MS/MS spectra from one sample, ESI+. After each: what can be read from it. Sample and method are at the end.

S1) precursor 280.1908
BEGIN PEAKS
67.055,1 C5H7+
69.034,2 C4H5O+
79.055,1 C6H7+
81.071,2 C6H9+
86.061,1 C4H8NO+
93.070,3 C7H9+
95.086,1 C7H11+
105.070,2 C8H9+
107.086,2 C8H11+
111.081,4 C7H11O+
119.086,1 C9H11+
120.081,1 C8H10N+
126.128,1 C8H16N+
133.065,2 C9H9O+
139.075,1 C8H11O2+
147.081,2 C10H11O+
149.023,2 C8H5O3+
149.133,1 C11H17+
150.027,2
161.096,2 C11H13O+
166.159,2 C11H20N+
175.112,1 C12H15O+
189.127,18 C13H17O+ (loss of C3H9NO2)
217.159,7 C15H21O+ (loss of CH5NO2)
234.185,3 C15H24NO+ (loss of CH2O2)
262.180,4 C16H24NO2+ (loss of H2O)
263.164,3 C16H23O3+ (loss of NH3)
280.191,100 C16H26NO3+ (precursor)
END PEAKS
Ion formula C16H26NO3+; adduct and structure open. Confidence 0.99. Collision energy 27.5.

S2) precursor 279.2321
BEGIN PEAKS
55.019,8 C3H3O+
55.055,23 C4H7+
57.071,10 C4H9+
67.055,78 C5H7+
69.071,46 C5H9+
71.050,11 C4H7O+
79.055,36 C6H7+
81.071,100 C6H9+
83.050,9 C5H7O+
83.086,10 C6H11+
85.065,8 C5H9O+
91.055,12 C7H7+
93.070,45 C7H9+
95.086,74 C7H11+
97.065,12 C6H9O+
105.070,9 C8H9+
107.086,17 C8H11+
109.102,30 C8H13+
121.101,28 C9H13+
123.117,19 C9H15+
133.101,9 C10H13+
135.117,9 C10H15+
137.133,8 C10H17+
139.112,9 C9H15O+
149.023,40
149.133,8 C11H17+
261.221,32 C18H29O+ (loss of H2O)
279.232,97 C18H31O2+ (precursor)
END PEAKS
Ion formula C18H31O2+; adduct and structure open. Likely class: Fatty Acyls. Confidence 1.00. Collision energy 27.5.

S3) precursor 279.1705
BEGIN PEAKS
57.071,6 C4H9+
69.071,12 C5H9+
86.097,100 C5H12N+
120.081,8 C8H10N+
149.023,58 C8H5O3+
166.086,6 C9H12NO2+
279.172,5 C15H23N2O3+ (precursor)
END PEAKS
Likely formula C15H22N2O3 ([M+H]+, ion C15H23N2O3+). Likely class: Carboxylic acids and derivatives. Confidence 1.00. Collision energy 27.5.
Chance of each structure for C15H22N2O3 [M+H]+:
- 17% H-Ile-Phe, CCC(C)C(N)C(=O)NC(Cc1ccccc1)C(=O)O
- 6% H-Leu-Phe-OH, CC(C)CC(N)C(=O)NC(Cc1ccccc1)C(=O)O
- 77% not listed

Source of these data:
Species named by the depositors: Stemona japonica
Mass spectrometer: Q Exactive
Project: Reference metabolome of Stemona japonica, several tissues, redundant spectra removed
